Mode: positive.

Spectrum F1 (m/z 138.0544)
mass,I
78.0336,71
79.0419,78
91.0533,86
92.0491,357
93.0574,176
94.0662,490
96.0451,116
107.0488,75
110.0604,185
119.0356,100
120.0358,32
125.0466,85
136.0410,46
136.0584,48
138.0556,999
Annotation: The ion is C7H8NO2+. RT = 0.3 min.
Peak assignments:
  78.0336 = C5H4N+ (C2H4O2 lost)
  92.0491 = C6H6N+ (CH2O2 lost)
  94.0662 = C6H8N+ (CO2 lost)
  96.0451 = C5H6NO+ (C2H2O lost)
  110.0604 = C6H8NO+ (CO lost)
  138.0556 = precursor

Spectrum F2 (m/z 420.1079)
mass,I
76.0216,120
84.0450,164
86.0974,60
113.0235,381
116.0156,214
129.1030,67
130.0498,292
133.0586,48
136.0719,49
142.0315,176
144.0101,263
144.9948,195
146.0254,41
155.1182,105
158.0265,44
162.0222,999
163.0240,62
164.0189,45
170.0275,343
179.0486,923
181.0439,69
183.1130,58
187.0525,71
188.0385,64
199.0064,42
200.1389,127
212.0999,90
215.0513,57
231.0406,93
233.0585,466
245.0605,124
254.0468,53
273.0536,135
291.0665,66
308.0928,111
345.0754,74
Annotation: Ion C15H22N3O9S+, likely [M+H]+ of C15H21N3O9S; structure open. RT = 0.4 min.
Peak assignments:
  76.0216 = C2H6NS+
  84.0450 = C4H6NO+
  86.0974 = C5H12N+
  113.0235 = C5H5O3+
  116.0156 = C4H6NOS+
  130.0498 = C5H8NO3+
  136.0719 = C3H10N3O3+
  142.0315 = C6H8NOS+
  144.0101 = C5H6NO2S+
  144.9948 = C5H5O3S+
  155.1182 = C8H15N2O+
  158.0265 = C6H8NO2S+
  162.0222 = C5H8NO3S+
  164.0189 = C4H6NO6+
  170.0275 = C7H8NO2S+
  183.1130 = C9H15N2O2+
  187.0525 = C7H11N2O2S+
  199.0064 = C8H7O4S+
  200.1389 = C9H18N3O2+
  231.0406 = C11H7N2O4+
  233.0585 = C8H13N2O4S+
  254.0468 = C11H12NO4S+
  273.0536 = C10H13N2O5S+
  345.0754 = C13H17N2O7S+ (C2H5NO2 lost)

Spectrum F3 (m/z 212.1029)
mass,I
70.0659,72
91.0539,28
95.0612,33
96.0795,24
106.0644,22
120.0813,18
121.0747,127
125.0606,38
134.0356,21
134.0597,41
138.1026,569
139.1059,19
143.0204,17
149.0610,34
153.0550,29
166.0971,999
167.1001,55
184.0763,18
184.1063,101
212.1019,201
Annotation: Ion C9H14N3O3+, likely [M+H]+ of C9H13N3O3; structure open. RT = 0.4 min.
Peak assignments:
  70.0659 = C4H8N+
  121.0747 = C7H9N2+ (C2H5NO3 lost)
  134.0597 = C8H8NO+ (CH6N2O2 lost)
  138.1026 = C7H12N3+ (C2H2O3 lost)
  166.0971 = C8H12N3O+ (CH2O2 lost)
  212.1019 = precursor

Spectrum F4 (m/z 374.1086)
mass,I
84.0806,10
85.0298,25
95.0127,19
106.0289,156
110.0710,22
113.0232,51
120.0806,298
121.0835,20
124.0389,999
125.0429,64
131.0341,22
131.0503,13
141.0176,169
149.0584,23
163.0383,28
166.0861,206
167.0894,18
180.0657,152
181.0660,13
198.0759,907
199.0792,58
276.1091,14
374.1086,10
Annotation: Ion C15H20NO10+, likely [M+H]+ of C15H19NO10; structure open. RT = 0.5 min.
Peak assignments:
  106.0289 = C6H4NO+
  113.0232 = C5H5O3+
  124.0389 = C6H6NO2+
  141.0176 = C6H5O4+
  166.0861 = C9H12NO2+
  180.0657 = C9H10NO3+
  198.0759 = C9H12NO4+
  374.1086 = precursor
Structure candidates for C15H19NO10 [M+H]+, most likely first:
  O=C(OCC(O)COC1OC(C(=O)O)C(O)C(O)C1O)c1cccnc1 (in silico): 15%
  O=C(OCC(CO)OC1OC(C(=O)O)C(O)C(O)C1O)c1cccnc1 (in silico): 6%
  other: 79%

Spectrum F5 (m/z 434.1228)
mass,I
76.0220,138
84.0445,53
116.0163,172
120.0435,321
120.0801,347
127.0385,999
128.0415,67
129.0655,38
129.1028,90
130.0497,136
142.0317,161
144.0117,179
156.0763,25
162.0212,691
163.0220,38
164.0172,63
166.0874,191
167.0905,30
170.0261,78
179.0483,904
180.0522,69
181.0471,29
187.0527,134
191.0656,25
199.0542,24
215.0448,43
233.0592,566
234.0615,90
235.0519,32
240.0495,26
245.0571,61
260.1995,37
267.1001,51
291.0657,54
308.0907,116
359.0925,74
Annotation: Ion C16H24N3O9S+, likely [M+H]+ of C16H23N3O9S; structure open. Class: Carboxylic acids and derivatives. RT = 0.5 min.
Peak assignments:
  76.0220 = C2H6NS+
  84.0445 = C4H6NO+
  116.0163 = C4H6NOS+
  120.0435 = C7H6NO+
  127.0385 = C6H7O3+
  130.0497 = C5H8NO3+
  142.0317 = C6H8NOS+
  144.0117 = C5H6NO2S+
  162.0212 = C5H8NO3S+
  164.0172 = C8H6NOS+
  166.0874 = C9H12NO2+
  170.0261 = C7H8NO2S+
  215.0448 = C11H7N2O3+
  245.0571 = C9H13N2O4S+
  267.1001 = C9H19N2O5S+
  291.0657 = C10H15N2O6S+
  308.0907 = C10H18N3O6S+
  359.0925 = C14H19N2O7S+ (C2H5NO2 lost)

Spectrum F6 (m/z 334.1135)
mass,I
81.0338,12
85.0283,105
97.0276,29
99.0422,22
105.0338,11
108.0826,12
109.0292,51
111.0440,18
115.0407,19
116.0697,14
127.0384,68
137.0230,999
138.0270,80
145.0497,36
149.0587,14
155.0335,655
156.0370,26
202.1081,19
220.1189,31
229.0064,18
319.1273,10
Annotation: Ion C13H20NO9+, likely [M+NH4]+ of C13H16O9; structure open. RT = 0.6 min.
Peak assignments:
  85.0283 = C4H5O2+
  109.0292 = C6H5O2+
  127.0384 = C6H7O3+
  137.0230 = C7H5O3+
  155.0335 = C7H7O4+
Structure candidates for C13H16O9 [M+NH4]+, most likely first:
  2,3-dihydroxybenzoic acid 3-O-glucoside, O=C(O)c1cccc(OC2OC(CO)C(O)C(O)C2O)c1O: 4%
  2,5-dihydroxybenzoic acid 2-O-glucoside, O=C(O)c1cc(O)ccc1OC1OC(CO)C(O)C(O)C1O: 3%
  gentisic acid 5-O-beta-glucoside, O=C(O)c1cc(OC2OC(CO)C(O)C(O)C2O)ccc1O: 3%
  other: 90%

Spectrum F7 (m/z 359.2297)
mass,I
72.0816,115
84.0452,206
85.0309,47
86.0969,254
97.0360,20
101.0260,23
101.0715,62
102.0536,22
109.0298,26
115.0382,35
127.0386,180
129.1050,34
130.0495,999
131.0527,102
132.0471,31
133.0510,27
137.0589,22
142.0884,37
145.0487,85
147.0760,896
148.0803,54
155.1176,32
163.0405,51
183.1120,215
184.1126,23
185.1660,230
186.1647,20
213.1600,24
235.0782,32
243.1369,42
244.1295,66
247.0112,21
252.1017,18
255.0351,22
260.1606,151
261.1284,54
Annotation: Ion C16H31N4O5+, likely [M+H]+ of C16H30N4O5; structure open. RT = 0.6 min.
Peak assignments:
  72.0816 = C4H10N+
  84.0452 = C4H6NO+
  86.0969 = C5H12N+
  101.0715 = C4H9N2O+
  127.0386 = C6H7O3+
  130.0495 = C5H8NO3+
  145.0487 = C6H9O4+
  147.0760 = C5H11N2O3+
  183.1120 = C9H15N2O2+
  185.1660 = C10H21N2O+
  244.1295 = C10H18N3O4+
  260.1606 = C11H22N3O4+ (C5H9NO lost)
Structure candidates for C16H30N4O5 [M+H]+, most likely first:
  Val-Leu-Gln, CC(C)CC(NC(=O)C(N)C(C)C)C(=O)NC(CCC(N)=O)C(=O)O: 8%
  Val-Ile-Gln, CCC(C)C(NC(=O)C(N)C(C)C)C(=O)NC(CCC(N)=O)C(=O)O: 5%
  Leu-Val-Gln, CC(C)CC(N)C(=O)NC(C(=O)NC(CCC(N)=O)C(=O)O)C(C)C: 3%
  other: 84%

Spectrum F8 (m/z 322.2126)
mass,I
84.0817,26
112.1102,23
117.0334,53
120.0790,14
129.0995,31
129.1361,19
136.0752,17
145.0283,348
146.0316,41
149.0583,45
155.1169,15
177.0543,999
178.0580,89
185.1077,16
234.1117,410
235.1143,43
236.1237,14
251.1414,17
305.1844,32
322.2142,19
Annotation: Ion C17H28N3O3+, likely [M+H]+ of C17H27N3O3; structure open. RT = 0.7 min.
Peak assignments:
  117.0334 = C8H5O+
  145.0283 = C9H5O2+
  177.0543 = C10H9O3+
  234.1117 = C13H16NO3+ (C4H12N2 lost)
  322.2142 = precursor
Structure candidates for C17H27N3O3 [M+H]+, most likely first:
  COc1cc(C=CC(=O)NCCCCNCCCN)ccc1O: 36%
  COc1cc(C=CC(=O)NCCCNCCCCN)ccc1O (in silico): 13%
  other: 51%

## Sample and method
Sample origin: Solanum tuberosum
MS platform: maXis
Study design: Metabolite profiling of potato samples, probably covering several varieties or preparations with three replicates each. The runs include blanks and standard mixes.
Preparation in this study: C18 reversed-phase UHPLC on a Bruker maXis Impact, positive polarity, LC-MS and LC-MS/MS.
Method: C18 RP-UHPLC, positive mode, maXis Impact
Title: Food potato 2018
